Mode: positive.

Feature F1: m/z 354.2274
86.096	7	C5H12N+
121.101	5	C9H13+
156.102	38	C8H14NO2+ loss of C11H18O3
168.102	27	C9H14NO2+ loss of C10H18O3
182.118	10	C10H16NO2+ loss of C9H16O3
215.141	6
250.180	40	C15H24NO2+ loss of C4H8O3
266.212	15	C16H28NO2+ loss of C3H4O3
276.196	10	C17H26NO2+ loss of C2H6O3
294.206	100	C17H28NO3+ loss of C2H4O2
295.210	12
312.217	6	C17H30NO4+ loss of C2H2O
354.229	6	C19H32NO5+ (precursor)
Interpretation: C19H32NO5+; most likely C19H31NO5 as [M+H]+. No structure assigned. (p = 0.94). Retention 5.3 min.

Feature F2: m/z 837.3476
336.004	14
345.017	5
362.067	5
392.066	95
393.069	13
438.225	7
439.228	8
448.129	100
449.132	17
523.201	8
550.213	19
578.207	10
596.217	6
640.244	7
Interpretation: Unassigned. Retention 5.4 min.

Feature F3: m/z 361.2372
81.070	40	C6H9+
95.049	58	C6H7O+
95.086	44	C7H11+
109.101	87	C8H13+
119.086	28	C9H11+
123.044	83	C7H7O2+
145.101	35	C11H13+
147.117	37	C11H15+
155.070	37	C8H11O3+
187.148	34	C14H19+ loss of C8H14O4
189.164	37	C14H21+ loss of C8H12O4
343.190	50
343.227	46	C22H31O3+ loss of H2O
361.237	100	C22H33O4+ (precursor)
Interpretation: Composition C22H33O4+; not identified further. (p = 1.00). Retention 5.6 min.

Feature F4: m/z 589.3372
95.086	7	C7H11+
107.086	7	C8H11+
109.029	8	C6H5O2+
121.101	6	C9H13+
127.039	7	C6H7O3+
135.117	8	C10H15+
147.117	7	C11H15+
187.060	6	C8H11O5+
215.179	6	C16H23+
231.138	7	C15H19O2+
349.252	12	C25H33O+
367.263	36	C25H35O2+
385.274	100	C25H37O3+
386.277	11
Interpretation: C33H49O9+; most likely C33H48O9 as [M+H]+. No structure assigned. (p = 0.91). Retention 5.3 min.

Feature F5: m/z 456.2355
86.096	1	C5H12N+
142.048	7	C4H9NNaO3+
210.038	7	C7H9NNaO5+
269.188	1	C17H26NaO+ loss of C7H9NO5
287.199	2	C17H28NaO2+ loss of C7H7NO4
311.198	4	C19H28NaO2+ loss of C5H7NO4
315.031	1
355.188	1	C20H28NaO4+ loss of C4H7NO2
394.241	2
412.209	4	C22H31NNaO5+ loss of C2H4O
420.214	3
438.225	11	C24H33NNaO5+ loss of H2O
439.230	1
456.236	100	C24H35NNaO6+ (precursor)
Interpretation: C24H35NNaO6+; most likely C24H35NO6 as [M+Na]+. No structure assigned. (p = 0.97). Retention 5.5 min.

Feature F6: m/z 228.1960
55.055	15	C4H7+ loss of C9H19NO2
67.054	39	C5H7+ loss of C8H19NO2
69.070	20	C5H9+ loss of C8H17NO2
81.070	42	C6H9+ loss of C7H17NO2
83.086	47	C6H11+ loss of C7H15NO2
95.086	100	C7H11+ loss of C6H15NO2
97.101	33	C7H13+ loss of C6H13NO2
109.101	90	C8H13+ loss of C5H13NO2
111.081	15	C7H11O+ loss of C6H15NO
119.086	19	C9H11+ loss of C4H15NO2
133.101	22	C10H13+ loss of C3H13NO2
175.148	74	C13H19+ loss of 2 H2O + NH3
193.159	38	C13H21O+ loss of H2O + NH3
228.197	18	C13H26NO2+ (precursor)
Interpretation: Composition C13H26NO2+; not identified further. (p = 1.00). Retention 5.5 min.

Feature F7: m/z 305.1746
113.060	9	C6H9O2+ loss of C12H16O2
133.101	6	C10H13+ loss of C8H12O4
139.039	7	C7H7O3+ loss of C11H18O
165.055	50	C9H9O3+ loss of C9H16O
205.086	5	C12H13O3+ loss of C6H12O
231.102	7	C14H15O3+ loss of C4H10O
232.109	8
287.164	100	C18H23O3+ loss of H2O
288.168	12
Interpretation: Composition C18H25O4+; not identified further. (p = 1.00). Retention 5.3 min.

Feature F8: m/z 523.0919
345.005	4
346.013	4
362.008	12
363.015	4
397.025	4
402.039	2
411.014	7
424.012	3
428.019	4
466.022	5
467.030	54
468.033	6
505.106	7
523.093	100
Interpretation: No confident match or formula. Retention 5.4 min.

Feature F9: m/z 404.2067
95.086	16	C7H11+
152.034	72	C7H6NO3+
152.071	39	C8H10NO2+
163.148	27	C12H19+
170.081	40	C8H12NO3+
178.050	38	C9H8NO3+
196.061	69	C9H10NO4+
214.071	18	C9H12NO5+ loss of C13H18O
314.175	24	C19H24NO3+ loss of C3H6O3
340.191	33	C21H26NO3+ loss of CH2O2 + H2O
342.170	21	C20H24NO4+ loss of C2H6O2
358.201	64	C21H28NO4+ loss of CH2O2
386.196	100	C22H28NO5+ loss of H2O
387.200	17
Interpretation: C22H30NO6+; most likely C22H29NO6 as [M+H]+. No structure assigned. (p = 0.98). Retention 5.6 min.

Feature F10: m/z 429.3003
85.065	49	C5H9O+
113.060	41	C6H9O2+
144.066	45
159.117	32	C12H15+
173.133	50	C13H17+
180.066	30
199.148	51	C15H19+
214.107	68
269.190	76	C19H25O+ loss of C8H16O3
342.206	71
388.212	58
411.289	100	C27H39O3+ loss of H2O
412.287	69
429.298	83	C27H41O4+ (precursor)
Interpretation: Composition C27H41O4+; not identified further. (p = 0.93). Retention 5.5 min.

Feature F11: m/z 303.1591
93.070	3	C7H9+
109.101	2	C8H13+ loss of C10H10O4
133.101	3	C10H13+ loss of C8H10O4
135.117	3	C10H15+ loss of C8H8O4
153.018	3	C7H5O4+ loss of C11H18
153.055	3	C8H9O3+ loss of C10H14O
155.034	3	C7H7O4+ loss of C11H16
163.112	8	C11H15O+ loss of C7H8O3
181.050	20	C9H9O4+ loss of C9H14
225.127	2	C16H17O+ loss of C2H6O3
234.089	3	C13H14O4+•
247.096	2	C14H15O4+ loss of C4H8
248.104	25	C14H16O4+•
303.159	100	C18H23O4+ (precursor)
Interpretation: Composition C18H23O4+; not identified further. (p = 0.98). Retention 5.6 min.

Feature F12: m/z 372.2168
138.055	100	C7H8NO2+
139.058	4
140.071	8	C7H10NO2+
182.081	25	C9H12NO3+ loss of C13H18O
300.196	11	C19H26NO2+ loss of C3H4O2
328.191	5	C20H26NO3+ loss of C2H4O
344.222	16	C21H30NO3+ loss of CO
372.217	5	C22H30NO4+ (precursor)
Interpretation: Composition C22H30NO4+; not identified further. (p = 0.95). Retention 5.3 min.

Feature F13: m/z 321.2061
71.086	79	C5H11+
99.080	94	C6H11O+
109.065	70	C7H9O+
137.060	100	C8H9O2+ loss of C11H20O2
151.112	39	C10H15O+ loss of C9H14O3
173.096	22	C12H13O+ loss of C7H16O3
179.107	59	C11H15O2+ loss of C8H14O2
191.107	34	C12H15O2+ loss of C7H14O2
193.122	21	C12H17O2+ loss of C7H12O2
231.065	34
271.169	22	C18H23O2+ loss of CH6O2
289.180	42	C18H25O3+ loss of CH4O
302.146	16
321.206	29	C19H29O4+ (precursor)
Interpretation: Composition C19H29O4+; not identified further. (p = 1.00). Retention 5.6 min.

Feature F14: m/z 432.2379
74.060	42	C3H8NO+
102.055	34	C4H8NO2+
120.066	100	C4H10NO3+
225.164	16	C17H21+
227.143	16	C16H19O+
249.164	21	C19H21+ loss of C5H13NO6
253.195	19	C19H25+ loss of C5H9NO6
267.175	51	C19H23O+ loss of C5H11NO5
269.190	22	C19H25O+ loss of C5H9NO5
285.185	83	C19H25O2+ loss of C5H9NO4
313.180	36	C20H25O3+ loss of C4H9NO3
392.066	36
414.227	90	C24H32NO5+ loss of H2O
415.231	15
Interpretation: Composition C24H34NO6+; not identified further. (p = 1.00). Retention 5.5 min.

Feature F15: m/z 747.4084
163.037	8	C7H8NaO3+
245.151	25	C14H22NaO2+
385.198	100	C21H30NaO5+
386.202	15
Interpretation: Composition C42H60NaO10+; not identified further. Likely class: Naphthopyrans. (p = 0.97). Retention 5.4 min.

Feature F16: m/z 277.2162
67.054	13	C5H7+
81.070	18	C6H9+ loss of C12H20O2
93.070	20	C7H9+ loss of C11H20O2
95.086	11	C7H11+ loss of C11H18O2
107.086	13	C8H11+ loss of C10H18O2
119.086	11	C9H11+ loss of C9H18O2
121.101	16	C9H13+ loss of C9H16O2
133.101	15	C10H13+ loss of C8H16O2
147.117	15	C11H15+ loss of C7H14O2
207.138	14	C13H19O2+ loss of C5H10
217.195	21	C16H25+ loss of C2H4O2
241.195	11	C18H25+ loss of 2 H2O
259.206	13	C18H27O+ loss of H2O
277.216	100	C18H29O2+ (precursor)
Interpretation: Composition C18H29O2+; not identified further. (p = 1.00). Retention 5.4 min.

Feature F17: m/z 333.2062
95.049	21	C6H7O+
123.044	25	C7H7O2+
133.101	34	C10H13+
141.055	23	C7H9O3+ loss of C13H20O
173.133	38	C13H17+ loss of C7H12O4
175.148	100	C13H19+ loss of C7H10O4
270.042	53
288.053	52
289.050	48
293.058	90
297.185	31	C20H25O2+ loss of 2 H2O
305.081	25
315.195	96	C20H27O3+ loss of H2O
333.206	46	C20H29O4+ (precursor)
Interpretation: C20H29O4+; most likely C20H28O4 as [M+H]+. No structure assigned. (p = 0.97). Retention 5.3 min.
Structure candidates for C20H28O4 [M+H]+, most likely first: Marrubiin, CC1CC2OC(=O)C3(C)CCCC(C)(C23)C1(O)CCc1ccoc1, p=0.22; CC1=CCCC2C1(C)C(O)CC(C)C21CC(c2ccoc2)OC1O, p=0.03; none of these, p=0.75

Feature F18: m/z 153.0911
55.018	11	C3H3O+ loss of C6H10O
67.054	7	C5H7+ loss of C4H6O2
79.054	7	C6H7+ loss of C3H6O2
93.070	28	C7H9+ loss of C2H4O2
97.028	11	C5H5O2+ loss of C4H8
107.086	23	C8H11+ loss of CH2O2
110.060	15
111.044	22	C6H7O2+ loss of C3H6
111.080	39	C7H11O+ loss of C2H2O
112.039	10
115.039	16
125.096	24	C8H13O+ loss of CO
135.081	41	C9H11O+ loss of H2O
153.091	100	C9H13O2+ (precursor)
Interpretation: Composition C9H13O2+; not identified further. (p = 1.00). Retention 5.4 min.

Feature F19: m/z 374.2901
69.070	4	C5H9+
74.024	22	C2H4NO2+
81.070	6	C6H9+
95.086	9	C7H11+
121.101	5	C9H13+
135.117	4	C10H15+
250.253	46	C17H32N+ loss of C3H8O5
251.257	5
268.264	39	C17H34NO+ loss of C3H6O4
269.267	4
296.258	30	C18H34NO2+ loss of C2H6O3
314.269	100	C18H36NO3+ loss of C2H4O2
315.272	10
374.290	7	C20H40NO5+ (precursor)
Interpretation: C20H40NO5+; most likely C20H39NO5 as [M+H]+. No structure assigned. (p = 0.96). Retention 5.6 min.
Structure candidates for C20H39NO5 [M+H]+, most likely first: CCCCCCCCCCCCCC(CC(O)C(N)C(=O)O)OC(C)=O (in silico), p=0.12; none of these, p=0.88

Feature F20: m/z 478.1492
396.086	33	C24H14NO5+ loss of C2H10O3
400.118	15	C24H18NO5+ loss of C2H6O3
410.102	55	C25H16NO5+ loss of CH8O3
411.108	23
414.138	11
428.113	78	C25H18NO6+ loss of CH6O2
429.119	29
436.209	23
437.213	11
442.130	30	C26H20NO6+ loss of 2 H2O
446.124	12	C25H20NO7+ loss of CH4O
460.140	82	C26H22NO7+ loss of H2O
461.144	14
478.150	100	C26H24NO8+ (precursor)
Interpretation: C26H24NO8+; most likely C26H23NO8 as [M+H]+. No structure assigned. (p = 0.95). Retention 5.4 min.

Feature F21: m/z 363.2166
81.070	25	C6H9+
95.049	26	C6H7O+
95.086	27	C7H11+
107.086	26	C8H11+
123.044	92	C7H7O2+
141.055	30	C7H9O3+
201.091	30	C13H13O2+ loss of C8H18O3
205.159	31	C14H21O+ loss of C7H10O4
223.169	60	C14H23O2+ loss of C7H8O3
299.200	21	C20H27O2+ loss of CH2O2 + H2O
309.185	38	C21H25O2+ loss of 3 H2O
327.195	59	C21H27O3+ loss of 2 H2O
345.206	91	C21H29O4+ loss of H2O
363.216	100	C21H31O5+ (precursor)
Interpretation: C21H31O5+; most likely C21H30O5 as [M+H]+. No structure assigned. Likely class: Prenol lipids. (p = 0.97). Retention 5.4 min.
Structure candidates for C21H30O5 [M+H]+, most likely first: Tricycloalternarene K, CC(CCCC(C)C1=CCC2(C)OC3=C(CC12)C(=O)CCC3O)C(=O)O, p=0.08; CC(CCCC(C)C1=CCC2(C)OC3=C(CC12)C(=O)C(O)CC3)C(=O)O, p=0.04; CC(C=O)=CCCC(C)C1=CCC(C)(O)C1CC1=C(O)CCC(O)C1=O, p=0.03; none of these, p=0.85

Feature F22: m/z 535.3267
67.054	26	C5H7+
85.065	73	C5H9O+
95.049	31	C6H7O+
113.060	84	C6H9O2+
253.195	66	C19H25+
271.206	38	C19H27O+
283.242	89	C21H31+
395.294	24	C27H39O2+ loss of C3H8O6
413.305	48	C27H41O3+ loss of C3H6O5
431.316	23	C27H43O4+ loss of C3H4O4
459.274	40	C27H39O6+ loss of C3H8O2
517.316	100	C30H45O7+ loss of H2O
518.320	19
535.327	53	C30H47O8+ (precursor)
Interpretation: Composition C30H47O8+; not identified further. (p = 0.99). Retention 5.4 min.

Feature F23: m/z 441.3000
69.070	38	C5H9+
71.049	34	C4H7O+
81.070	48	C6H9+
83.086	31	C6H11+
95.086	41	C7H11+
107.086	42	C8H11+
121.101	38	C9H13+
137.133	88	C10H17+
173.096	100	C12H13O+
181.159	27	C12H21O+
405.239	67
423.252	45
423.293	29
441.302	40	C28H41O4+ (precursor)
Interpretation: Composition C28H41O4+; not identified further. (p = 0.93). Retention 5.4 min.

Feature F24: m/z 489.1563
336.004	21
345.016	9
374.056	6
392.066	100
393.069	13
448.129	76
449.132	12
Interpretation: Unknown. Retention 5.5 min.

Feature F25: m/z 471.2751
69.070	17	C5H9+
81.070	19	C6H9+
95.086	20	C7H11+
107.086	31	C8H11+
119.086	18	C9H11+
121.101	19	C9H13+
133.101	18	C10H13+
145.101	36	C11H13+
147.117	41	C11H15+
159.117	41	C12H15+
173.133	17	C13H17+
229.195	24	C17H25+
453.259	20
471.274	100	C28H39O6+ (precursor)
Interpretation: Composition C28H39O6+; not identified further. (p = 0.99). Retention 5.4 min.

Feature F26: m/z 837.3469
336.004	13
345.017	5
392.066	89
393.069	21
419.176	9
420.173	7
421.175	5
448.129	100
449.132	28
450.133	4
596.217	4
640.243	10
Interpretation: No annotation. Retention 5.6 min.

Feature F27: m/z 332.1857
81.070	4	C6H9+
84.044	5	C4H6NO+
102.055	7	C4H8NO2+
107.086	5	C8H11+
147.117	5	C11H15+ loss of C8H11NO4
152.034	16	C7H6NO3+ loss of C12H20O
161.133	4	C12H17+ loss of C7H9NO4
163.148	27	C12H19+ loss of C7H7NO4
170.045	6	C7H8NO4+ loss of C12H18
182.045	6	C8H8NO4+ loss of C11H18
188.055	26
304.191	20	C18H26NO3+ loss of CO
314.175	6	C19H24NO3+ loss of H2O
332.186	100	C19H26NO4+ (precursor)
Interpretation: Composition C19H26NO4+; not identified further. (p = 1.00). Retention 5.4 min.

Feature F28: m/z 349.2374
81.070	37	C6H9+
95.049	18	C6H7O+
95.086	21	C7H11+
109.101	27	C8H13+
123.044	33	C7H7O2+
141.055	23	C7H9O3+
185.096	14	C13H13O+ loss of C8H20O3
203.107	16	C13H15O2+ loss of C8H18O2
209.190	23	C14H25O+ loss of C7H8O3
221.117	41	C13H17O3+ loss of C8H16O
303.159	15
313.216	25	C21H29O2+ loss of 2 H2O
331.227	34	C21H31O3+ loss of H2O
349.237	100	C21H33O4+ (precursor)
Interpretation: C21H33O4+; most likely C21H32O4 as [M+H]+. No structure assigned. (p = 0.81). Retention 5.5 min.

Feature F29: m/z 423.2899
71.086	17	C5H11+
81.070	22	C6H9+
83.086	11	C6H11+
93.070	12	C7H9+
95.086	23	C7H11+
107.086	24	C8H11+
121.101	21	C9H13+
123.117	13	C9H15+
137.133	100	C10H17+
163.148	14	C12H19+
173.096	39	C12H13O+
181.159	30	C12H21O+
243.138	22	C16H19O2+ loss of C12H20O
423.293	33	C28H39O3+ (precursor)
Interpretation: Tentative composition C28H39O3+. (p = 0.81). Retention 5.4 min.

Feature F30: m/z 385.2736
81.070	89	C6H9+
93.070	66	C7H9+
95.086	96	C7H11+
107.086	100	C8H11+
109.101	64	C8H13+
119.086	56	C9H11+
121.101	64	C9H13+
133.101	40	C10H13+
135.117	61	C10H15+
147.117	42	C11H15+
149.133	57	C11H17+
159.117	40	C12H15+
367.263	44	C25H35O2+ loss of H2O
385.273	78	C25H37O3+ (precursor)
Interpretation: Composition C25H37O3+; not identified further. (p = 1.00). Retention 5.6 min.

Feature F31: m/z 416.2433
84.044	34	C4H6NO+
102.055	47	C4H8NO2+
119.086	100	C9H11+
120.066	62	C4H10NO3+
135.044	40	C8H7O2+
152.034	58	C7H6NO3+
173.133	40	C13H17+
188.055	100	C7H10NO5+
213.164	37	C16H21+
229.195	44	C17H25+ loss of C7H9NO5
271.206	81	C19H27O+ loss of C5H7NO4
370.238	35	C23H32NO3+ loss of CH2O2
398.232	56	C24H32NO4+ loss of H2O
416.244	48	C24H34NO5+ (precursor)
Interpretation: C24H34NO5+; most likely C24H33NO5 as [M+H]+. No structure assigned. (p = 0.89). Retention 5.5 min.

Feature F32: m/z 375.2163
95.049	57	C6H7O+
95.086	42	C7H11+
123.044	80	C7H7O2+
155.070	35	C8H11O3+
203.143	36	C14H19O+ loss of C8H12O4
235.132	34	C14H19O3+ loss of C8H12O2
250.253	49
297.185	44	C20H25O2+ loss of C2H6O3
314.269	60
325.180	39	C21H25O3+ loss of CH6O2
329.211	100	C21H29O3+ loss of CH2O2
357.171	54
357.208	54
375.218	57	C22H31O5+ (precursor)
Interpretation: C22H31O5+; most likely C22H30O5 as [M+H]+. No structure assigned. (p = 0.90). Retention 5.5 min.

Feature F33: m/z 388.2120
100.039	15	C4H6NO2+
126.055	20	C6H8NO2+
138.055	23	C7H8NO2+
144.066	32	C6H10NO3+
152.071	39	C8H10NO2+
159.117	18	C12H15+
173.133	54	C13H17+
180.066	45	C9H10NO3+
199.148	64	C15H19+ loss of C7H11NO5
298.180	37	C19H24NO2+ loss of C3H6O3
324.196	33	C21H26NO2+ loss of CH2O2 + H2O
342.206	100	C21H28NO3+ loss of CH2O2
370.201	24	C22H28NO4+ loss of H2O
388.212	54	C22H30NO5+ (precursor)
Interpretation: Composition C22H30NO5+; not identified further. (p = 1.00). Retention 5.4 min.

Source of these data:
Organism: Alternaria
Instrument: Q Exactive
Material: fungal culture extract
Time: 3 weeks
Extract: ethyl acetate
Method: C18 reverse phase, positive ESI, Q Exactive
Title: Chemical and Genetic Fungal Diversity
